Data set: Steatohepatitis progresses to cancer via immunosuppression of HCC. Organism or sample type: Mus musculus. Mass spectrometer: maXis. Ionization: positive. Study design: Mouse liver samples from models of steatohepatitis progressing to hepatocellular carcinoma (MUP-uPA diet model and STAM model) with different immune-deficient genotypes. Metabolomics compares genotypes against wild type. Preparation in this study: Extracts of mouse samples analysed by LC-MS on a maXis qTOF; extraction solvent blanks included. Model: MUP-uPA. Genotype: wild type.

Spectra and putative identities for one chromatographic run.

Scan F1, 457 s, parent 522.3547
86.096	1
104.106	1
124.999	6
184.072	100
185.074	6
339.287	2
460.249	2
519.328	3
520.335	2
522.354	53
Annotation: Ion formula C26H53NO7P+; adduct and structure open.
Assigned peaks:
- m/z 124.999 C2H6O4P+
- m/z 184.072 C5H15NO4P+
- m/z 522.354 C26H53NO7P+ precursor

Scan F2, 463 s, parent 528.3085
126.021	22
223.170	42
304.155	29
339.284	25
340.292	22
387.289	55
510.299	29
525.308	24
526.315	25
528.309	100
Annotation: Fragments are those of a lysophosphatidylethanolamine. Mass fits LPE 22:5, C27H46NO7P, as [M+H]+.
Assigned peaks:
- m/z 223.170 C14H23O2+
- m/z 304.155 C17H22NO4+
- m/z 387.289 C25H39O3+ loss of C2H8NO4P
- m/z 510.299 C27H45NO6P+ loss of H2O
- m/z 528.309 C27H47NO7P+ precursor

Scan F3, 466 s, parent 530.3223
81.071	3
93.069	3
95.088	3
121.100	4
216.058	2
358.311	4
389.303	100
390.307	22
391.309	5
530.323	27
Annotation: lysophosphatidylethanolamine; LPE 22:4; C27H48NO7P; [M+H]+. The chain is known only by its carbons and double bonds.
Assigned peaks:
- m/z 389.303 C25H41O3+ loss of C2H8NO4P
- m/z 530.323 C27H49NO7P+ precursor

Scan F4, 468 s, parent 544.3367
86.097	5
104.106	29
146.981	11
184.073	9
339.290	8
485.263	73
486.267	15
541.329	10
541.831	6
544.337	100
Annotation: Tentative: LPC 18:1 (C26H52NO7P, [M+Na]+).
Assigned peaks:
- m/z 86.097 C5H12N+
- m/z 104.106 C5H14NO+
- m/z 146.981 C2H5NaO4P+
- m/z 339.290 C21H39O3+
- m/z 485.263 C23H43NaO7P+ loss of C3H9N
- m/z 544.337 C26H52NNaO7P+ precursor

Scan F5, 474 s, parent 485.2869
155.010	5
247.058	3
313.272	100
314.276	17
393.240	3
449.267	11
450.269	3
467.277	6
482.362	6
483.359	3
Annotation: LPG 16:0, C22H45O9P, [M+H]+ (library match). Compound class: lysophosphatidylglycerol.
Assigned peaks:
- m/z 155.010 C3H8O5P+
- m/z 313.272 C19H37O3+ loss of C3H9O6P
- m/z 449.267 C22H42O7P+ loss of 2 H2O

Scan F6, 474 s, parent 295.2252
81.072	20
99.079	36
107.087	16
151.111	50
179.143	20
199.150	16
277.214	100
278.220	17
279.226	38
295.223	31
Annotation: Ion formula C18H31O3+; adduct and structure open.
Assigned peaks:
- m/z 99.079 C6H11O+ loss of C12H20O2
- m/z 151.111 C10H15O+ loss of C8H16O2
- m/z 179.143 C12H19O+ loss of C6H12O2
- m/z 277.214 C18H29O2+ loss of H2O
- m/z 295.223 C18H31O3+ precursor

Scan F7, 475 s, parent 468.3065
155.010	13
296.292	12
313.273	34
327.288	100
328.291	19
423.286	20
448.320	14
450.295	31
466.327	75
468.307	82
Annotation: LPE 17:0, C22H46NO7P, [M+H]+; lysophosphatidylethanolamine by its class-specific fragments. The spectrum gives chain length, not branching or attachment site.
Assigned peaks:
- m/z 155.010 C3H8O5P+
- m/z 296.292 C19H38NO+ loss of C3H9O6P
- m/z 313.273 C19H37O3+ loss of C3H10NO4P
- m/z 327.288 C20H39O3+ loss of C2H8NO4P
- m/z 423.286 C21H44O6P+ loss of CH3NO
- m/z 450.295 C22H45NO6P+ loss of H2O
- m/z 468.307 C22H47NO7P+ precursor

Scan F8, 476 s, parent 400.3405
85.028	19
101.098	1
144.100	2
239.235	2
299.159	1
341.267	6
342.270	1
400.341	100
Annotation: Level 3: CAR 16:0 | C23H45NO4 | [M+H]+.
Assigned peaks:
- m/z 85.028 C4H5O2+
- m/z 239.235 C16H31O+ loss of C7H15NO3
- m/z 341.267 C20H37O4+ loss of C3H9N
- m/z 400.341 C23H46NO4+ precursor

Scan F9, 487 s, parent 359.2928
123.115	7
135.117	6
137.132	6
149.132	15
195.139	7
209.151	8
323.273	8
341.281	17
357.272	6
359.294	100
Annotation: Ion formula C24H39O2+; adduct and structure open. Class: Steroids and steroid derivatives.
Assigned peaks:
- m/z 123.115 C9H15+
- m/z 135.117 C10H15+
- m/z 137.132 C10H17+
- m/z 149.132 C11H17+
- m/z 195.139 C12H19O2+ loss of C12H20
- m/z 209.151 C13H21O2+ loss of C11H18
- m/z 323.273 C24H35+ loss of 2 H2O
- m/z 341.281 C24H37O+ loss of H2O
- m/z 359.294 C24H39O2+ precursor

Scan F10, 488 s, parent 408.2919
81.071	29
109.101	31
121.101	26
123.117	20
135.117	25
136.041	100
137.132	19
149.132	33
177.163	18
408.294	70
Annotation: Ion C24H42NO2S+, likely [M+H]+ of C24H41NO2S; structure open.
Assigned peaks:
- m/z 81.071 C6H9+
- m/z 109.101 C8H13+
- m/z 121.101 C9H13+
- m/z 123.117 C9H15+
- m/z 135.117 C10H15+
- m/z 136.041 C4H10NO2S+
- m/z 137.132 C10H17+
- m/z 149.132 C11H17+
- m/z 177.163 C13H21+
- m/z 408.294 C24H42NO2S+ precursor
Ranked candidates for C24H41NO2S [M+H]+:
- COC(=O)C(N)CSCC=C(C)CCC=C(C)CCC=C(C)CCC=C(C)C (0.33)
- COC(=O)C(CS)NCC=C(C)CCC=C(C)CCC=C(C)CCC=C(C)C (0.05)
- COC(=O)C(N)CSC(C=C(C)CCC=C(C)C)CC=C(C)CCC=C(C)C (0.03)
- not listed (0.59)

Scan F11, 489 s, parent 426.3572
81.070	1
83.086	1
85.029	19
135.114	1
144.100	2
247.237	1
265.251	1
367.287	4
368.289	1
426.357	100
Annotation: [M+H]+ of CAR 18:1, C25H47NO4 (rule-based lipid annotation).
Assigned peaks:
- m/z 81.070 C6H9+
- m/z 85.029 C4H5O2+
- m/z 144.100 C7H14NO2+
- m/z 265.251 C18H33O+ loss of C7H15NO3
- m/z 426.357 C25H48NO4+ precursor

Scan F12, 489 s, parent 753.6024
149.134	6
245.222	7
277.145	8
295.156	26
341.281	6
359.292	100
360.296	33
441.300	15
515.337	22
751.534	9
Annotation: Ion formula C48H81O6+; adduct and structure open.
Assigned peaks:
- m/z 277.145 C16H21O4+
- m/z 295.156 C16H23O5+
- m/z 341.281 C24H37O+
- m/z 359.292 C24H39O2+
- m/z 441.300 C28H41O4+
- m/z 515.337 C31H47O6+

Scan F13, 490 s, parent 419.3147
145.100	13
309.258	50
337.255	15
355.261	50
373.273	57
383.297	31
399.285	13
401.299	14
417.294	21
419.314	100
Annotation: Ion C26H43O4+, likely [M+H]+ of C26H42O4; structure open. Class: Steroids and steroid derivatives.
Assigned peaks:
- m/z 145.100 C11H13+
- m/z 309.258 C23H33+ loss of C3H10O4
- m/z 355.261 C24H35O2+ loss of C2H8O2
- m/z 373.273 C24H37O3+ loss of C2H6O
- m/z 419.314 C26H43O4+ precursor
Ranked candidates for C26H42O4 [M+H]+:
- CCOC(=O)CCC(C)C1CCC2C3CCC4CC(O)CCC4(C)C3CC(=O)C12C (in silico) (0.10)
- not listed (0.90)

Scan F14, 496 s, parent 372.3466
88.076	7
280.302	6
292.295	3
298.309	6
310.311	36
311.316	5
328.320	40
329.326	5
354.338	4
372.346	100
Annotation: Ion formula C22H46NO3+; adduct and structure open.
Assigned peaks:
- m/z 88.076 C4H10NO+
- m/z 298.309 C19H40NO+ loss of C3H6O2
- m/z 310.311 C20H40NO+ loss of C2H6O2
- m/z 328.320 C20H42NO2+ loss of C2H4O
- m/z 354.338 C22H44NO2+ loss of H2O
- m/z 372.346 C22H46NO3+ precursor

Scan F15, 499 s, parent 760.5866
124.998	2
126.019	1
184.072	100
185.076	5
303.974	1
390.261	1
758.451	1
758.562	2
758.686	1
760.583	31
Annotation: PC 34:1, C42H82NO8P, [M+H]+; phosphatidylcholine by its class-specific fragments. Sum composition; the individual chains are not resolved.
Assigned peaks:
- m/z 184.072 C5H15NO4P+
- m/z 760.583 C42H83NO8P+ precursor

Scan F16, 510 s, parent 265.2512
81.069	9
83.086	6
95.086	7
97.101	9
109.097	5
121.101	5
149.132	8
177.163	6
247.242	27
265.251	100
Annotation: Ion formula C18H33O+; adduct and structure open.
Assigned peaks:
- m/z 81.069 C6H9+ loss of C12H24O
- m/z 83.086 C6H11+ loss of C12H22O
- m/z 95.086 C7H11+ loss of C11H22O
- m/z 97.101 C7H13+ loss of C11H20O
- m/z 121.101 C9H13+ loss of C9H20O
- m/z 149.132 C11H17+ loss of C7H16O
- m/z 177.163 C13H21+ loss of C5H12O
- m/z 247.242 C18H31+ loss of H2O
- m/z 265.251 C18H33O+ precursor

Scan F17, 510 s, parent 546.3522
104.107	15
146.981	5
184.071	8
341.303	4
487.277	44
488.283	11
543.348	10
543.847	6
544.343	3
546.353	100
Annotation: Level 3: C26H54NO7P | [M+Na]+ | LPC 18:0 or isomer. (lysophosphatidylcholine).
Assigned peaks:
- m/z 104.107 C5H14NO+
- m/z 146.981 C2H5NaO4P+
- m/z 341.303 C21H41O3+
- m/z 487.277 C23H45NaO7P+ loss of C3H9N
- m/z 546.353 C26H54NNaO7P+ precursor

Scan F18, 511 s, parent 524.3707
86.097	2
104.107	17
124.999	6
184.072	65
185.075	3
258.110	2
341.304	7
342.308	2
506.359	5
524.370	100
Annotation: Lipid: LPC 18:0 (C26H54NO7P, [M+H]+).
Assigned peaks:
- m/z 104.107 C5H14NO+
- m/z 124.999 C2H6O4P+
- m/z 184.072 C5H15NO4P+
- m/z 341.304 C21H41O3+ loss of C5H14NO4P
- m/z 506.359 C26H53NO6P+ loss of H2O
- m/z 524.370 C26H55NO7P+ precursor

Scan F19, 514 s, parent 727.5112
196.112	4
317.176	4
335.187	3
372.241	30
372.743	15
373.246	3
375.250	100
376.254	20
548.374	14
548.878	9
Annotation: Ion formula C42H72NaO8+; adduct and structure open.
Assigned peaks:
- m/z 317.176 C19H25O4+

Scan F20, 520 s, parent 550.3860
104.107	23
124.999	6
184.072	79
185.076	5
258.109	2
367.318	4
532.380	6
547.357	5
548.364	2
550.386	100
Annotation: Level 3: LPC 20:1 | C28H56NO7P | [M+H]+. The chain is known only by its carbons and double bonds.
Assigned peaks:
- m/z 104.107 C5H14NO+
- m/z 124.999 C2H6O4P+
- m/z 184.072 C5H15NO4P+
- m/z 367.318 C23H43O3+ loss of C5H14NO4P
- m/z 550.386 C28H57NO7P+ precursor

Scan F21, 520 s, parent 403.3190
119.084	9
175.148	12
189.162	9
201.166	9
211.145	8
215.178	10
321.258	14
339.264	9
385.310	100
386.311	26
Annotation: Ion formula C26H43O3+; adduct and structure open. Class: Steroids and steroid derivatives.
Assigned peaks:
- m/z 119.084 C9H11+
- m/z 175.148 C13H19+
- m/z 189.162 C14H21+
- m/z 215.178 C16H23+ loss of C10H20O3
- m/z 321.258 C24H33+ loss of C2H10O3
- m/z 339.264 C24H35O+ loss of C2H8O2
- m/z 385.310 C26H41O2+ loss of H2O

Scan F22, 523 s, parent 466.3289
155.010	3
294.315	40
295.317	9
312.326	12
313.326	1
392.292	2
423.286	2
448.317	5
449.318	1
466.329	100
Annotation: Ion C23H49NO6P+, likely [M+H]+ of C23H48NO6P; structure open. Class: Glycerophospholipids.
Assigned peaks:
- m/z 155.010 C3H8O5P+
- m/z 294.315 C20H40N+ loss of C3H9O6P
- m/z 312.326 C20H42NO+ loss of C3H7O5P
- m/z 392.292 C20H43NO4P+ loss of C3H6O2
- m/z 423.286 C21H44O6P+ loss of C2H5N
- m/z 448.317 C23H47NO5P+ loss of H2O
- m/z 466.329 C23H49NO6P+ precursor
Ranked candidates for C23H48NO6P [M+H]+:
- CCCCCCCCC=CCCCCCCCCNCCOP(=O)(O)OCC(O)CO (in silico) (0.09)
- not listed (0.91)

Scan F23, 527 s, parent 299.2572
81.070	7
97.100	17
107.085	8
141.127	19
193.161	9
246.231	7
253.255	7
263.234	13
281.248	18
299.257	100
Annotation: Ion formula C18H35O3+; adduct and structure open.
Assigned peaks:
- m/z 81.070 C6H9+
- m/z 97.100 C7H13+
- m/z 107.085 C8H11+ loss of C10H24O3
- m/z 141.127 C9H17O+ loss of C9H18O2
- m/z 263.234 C18H31O+ loss of 2 H2O
- m/z 281.248 C18H33O2+ loss of H2O
- m/z 299.257 C18H35O3+ precursor

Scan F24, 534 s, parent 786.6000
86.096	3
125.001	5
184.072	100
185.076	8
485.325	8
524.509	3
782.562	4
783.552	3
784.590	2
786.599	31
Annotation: Level 3: PC 36:2 | C44H84NO8P | [M+H]+. Only the total of carbons and double bonds is known.
Assigned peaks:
- m/z 125.001 C2H6O4P+
- m/z 184.072 C5H15NO4P+
- m/z 786.599 C44H85NO8P+ precursor

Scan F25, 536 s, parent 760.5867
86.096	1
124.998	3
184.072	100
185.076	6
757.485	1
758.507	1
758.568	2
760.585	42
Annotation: Fragments are those of a phosphatidylcholine. Mass fits PC 34:1, C42H82NO8P, as [M+H]+. Only the total of carbons and double bonds is known.
Assigned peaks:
- m/z 184.072 C5H15NO4P+
- m/z 760.585 C42H83NO8P+ precursor

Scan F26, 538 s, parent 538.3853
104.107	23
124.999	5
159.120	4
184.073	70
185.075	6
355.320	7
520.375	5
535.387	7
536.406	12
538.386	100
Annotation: lysophosphatidylcholine; LPC 19:0; C27H56NO7P; [M+H]+. The spectrum gives chain length, not branching or attachment site.
Assigned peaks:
- m/z 104.107 C5H14NO+
- m/z 124.999 C2H6O4P+
- m/z 184.073 C5H15NO4P+
- m/z 355.320 C22H43O3+ loss of C5H14NO4P
- m/z 520.375 C27H55NO6P+ loss of H2O
- m/z 538.386 C27H57NO7P+ precursor

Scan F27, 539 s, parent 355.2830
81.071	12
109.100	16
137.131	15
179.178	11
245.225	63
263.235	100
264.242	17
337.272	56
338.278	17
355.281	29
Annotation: MG 18:2, C21H38O4, [M+H]+ (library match). Double-bond position and branching are not determined. Belongs to monoacylglycerol.
Assigned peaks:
- m/z 81.071 C6H9+
- m/z 109.100 C8H13+
- m/z 137.131 C10H17+
- m/z 179.178 C13H23+ loss of C8H16O4
- m/z 245.225 C18H29+ loss of C3H10O4
- m/z 263.235 C18H31O+ loss of C3H8O3
- m/z 337.272 C21H37O3+ loss of H2O
- m/z 355.281 C21H39O4+ precursor

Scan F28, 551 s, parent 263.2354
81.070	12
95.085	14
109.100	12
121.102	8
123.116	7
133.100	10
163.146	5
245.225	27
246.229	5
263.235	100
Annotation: Ion formula C18H31O+; adduct and structure open. Class: Fatty Acyls.
Assigned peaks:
- m/z 81.070 C6H9+ loss of C12H22O
- m/z 95.085 C7H11+ loss of C11H20O
- m/z 109.100 C8H13+ loss of C10H18O
- m/z 121.102 C9H13+ loss of C9H18O
- m/z 123.116 C9H15+ loss of C9H16O
- m/z 133.100 C10H13+ loss of C8H18O
- m/z 163.146 C12H19+ loss of C6H12O
- m/z 245.225 C18H29+ loss of H2O
- m/z 263.235 C18H31O+ precursor

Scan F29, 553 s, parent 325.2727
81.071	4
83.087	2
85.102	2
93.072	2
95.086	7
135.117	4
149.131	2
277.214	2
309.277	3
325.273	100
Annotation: Ion formula C20H37O3+; adduct and structure open.
Assigned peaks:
- m/z 81.071 C6H9+
- m/z 83.087 C6H11+
- m/z 85.102 C6H13+
- m/z 95.086 C7H11+
- m/z 135.117 C10H15+ loss of C10H22O3
- m/z 149.131 C11H17+ loss of C9H20O3
- m/z 277.214 C18H29O2+ loss of C2H8O
- m/z 325.273 C20H37O3+ precursor

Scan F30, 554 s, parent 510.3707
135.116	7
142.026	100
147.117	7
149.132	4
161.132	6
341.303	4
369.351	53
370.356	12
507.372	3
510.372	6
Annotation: Level 3: C29H52NO4P | [M+H]+ | CC(C)CCCC(C)C1CCC2C3CC=C4CC(OP(=O)(O)OCCN)CCC4(C)C3CCC12C or isomer.
Assigned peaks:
- m/z 135.116 C10H15+
- m/z 142.026 C2H9NO4P+
- m/z 147.117 C11H15+
- m/z 149.132 C11H17+
- m/z 161.132 C12H17+
- m/z 369.351 C27H45+ loss of C2H8NO4P
- m/z 510.372 C29H53NO4P+ precursor

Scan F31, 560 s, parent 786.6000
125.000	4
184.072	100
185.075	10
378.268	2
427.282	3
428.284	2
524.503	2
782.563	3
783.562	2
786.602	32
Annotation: [M+H]+ of PC 36:2, C44H84NO8P (rule-based lipid annotation). Only the total of carbons and double bonds is known.
Assigned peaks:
- m/z 184.072 C5H15NO4P+
- m/z 786.602 C44H85NO8P+ precursor

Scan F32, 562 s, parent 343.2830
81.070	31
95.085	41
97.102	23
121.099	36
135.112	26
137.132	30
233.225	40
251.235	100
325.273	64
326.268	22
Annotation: Ion formula C20H39O4+; adduct and structure open.
Assigned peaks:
- m/z 81.070 C6H9+
- m/z 95.085 C7H11+
- m/z 137.132 C10H17+
- m/z 233.225 C17H29+ loss of C3H10O4
- m/z 251.235 C17H31O+ loss of C3H8O3
- m/z 325.273 C20H37O3+ loss of H2O

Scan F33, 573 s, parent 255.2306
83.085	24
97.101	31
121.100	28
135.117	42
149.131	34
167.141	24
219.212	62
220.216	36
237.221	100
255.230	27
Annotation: Ion formula C16H31O2+; adduct and structure open.
Assigned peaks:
- m/z 83.085 C6H11+ loss of C10H20O2
- m/z 97.101 C7H13+ loss of C9H18O2
- m/z 121.100 C9H13+ loss of C7H18O2
- m/z 135.117 C10H15+ loss of C6H16O2
- m/z 167.141 C11H19O+ loss of C5H12O
- m/z 219.212 C16H27+ loss of 2 H2O
- m/z 237.221 C16H29O+ loss of H2O
- m/z 255.230 C16H31O2+ precursor

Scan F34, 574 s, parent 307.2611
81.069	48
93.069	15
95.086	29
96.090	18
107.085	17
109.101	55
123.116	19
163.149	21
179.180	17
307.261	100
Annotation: Ion formula C20H35O2+; adduct and structure open.
Assigned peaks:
- m/z 81.069 C6H9+
- m/z 93.069 C7H9+
- m/z 95.086 C7H11+
- m/z 107.085 C8H11+
- m/z 109.101 C8H13+ loss of C12H22O2
- m/z 123.116 C9H15+ loss of C11H20O2
- m/z 163.149 C12H19+ loss of C8H16O2
- m/z 179.180 C13H23+ loss of C7H12O2
- m/z 307.261 C20H35O2+ precursor

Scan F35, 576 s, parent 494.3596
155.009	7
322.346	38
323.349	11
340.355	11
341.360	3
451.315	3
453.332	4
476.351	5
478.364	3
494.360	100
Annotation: Tentative: LPE O-20:1 (C25H52NO6P, [M+H]+). The chain is known only by its carbons and double bonds.
Assigned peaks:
- m/z 155.009 C3H8O5P+
- m/z 322.346 C22H44N+ loss of C3H9O6P
- m/z 340.355 C22H46NO+ loss of C3H7O5P
- m/z 476.351 C25H51NO5P+ loss of H2O
- m/z 494.360 C25H53NO6P+ precursor

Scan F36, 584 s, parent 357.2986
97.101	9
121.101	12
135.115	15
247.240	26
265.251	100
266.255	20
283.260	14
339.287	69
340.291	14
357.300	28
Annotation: MG 18:1, C21H40O4, [M+H]+ (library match). The chain is known only by its carbons and double bonds.
Assigned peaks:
- m/z 97.101 C7H13+
- m/z 121.101 C9H13+
- m/z 135.115 C10H15+
- m/z 247.240 C18H31+ loss of C3H10O4
- m/z 265.251 C18H33O+ loss of C3H8O3
- m/z 283.260 C18H35O2+ loss of C3H6O2
- m/z 339.287 C21H39O3+ loss of H2O
- m/z 357.300 C21H41O4+ precursor

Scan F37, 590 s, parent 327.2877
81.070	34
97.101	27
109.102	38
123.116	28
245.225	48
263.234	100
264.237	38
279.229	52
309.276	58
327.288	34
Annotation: Ion formula C20H39O3+; adduct and structure open. Class: Fatty Acyls.
Assigned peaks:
- m/z 81.070 C6H9+
- m/z 97.101 C7H13+
- m/z 109.102 C8H13+
- m/z 123.116 C9H15+
- m/z 245.225 C18H29+ loss of C2H10O3
- m/z 263.234 C18H31O+ loss of C2H8O2
- m/z 279.229 C18H31O2+ loss of C2H8O
- m/z 309.276 C20H37O2+ loss of H2O
- m/z 327.288 C20H39O3+ precursor

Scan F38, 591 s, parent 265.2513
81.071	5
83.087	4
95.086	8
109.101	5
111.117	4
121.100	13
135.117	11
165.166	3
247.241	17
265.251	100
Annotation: Ion formula C18H33O+; adduct and structure open. Class: Fatty Acyls. May be an in-source fragment.
Assigned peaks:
- m/z 81.071 C6H9+ loss of C12H24O
- m/z 83.087 C6H11+ loss of C12H22O
- m/z 95.086 C7H11+ loss of C11H22O
- m/z 109.101 C8H13+ loss of C10H20O
- m/z 111.117 C8H15+ loss of C10H18O
- m/z 121.100 C9H13+ loss of C9H20O
- m/z 135.117 C10H15+ loss of C8H18O
- m/z 247.241 C18H31+ loss of H2O
- m/z 265.251 C18H33O+ precursor
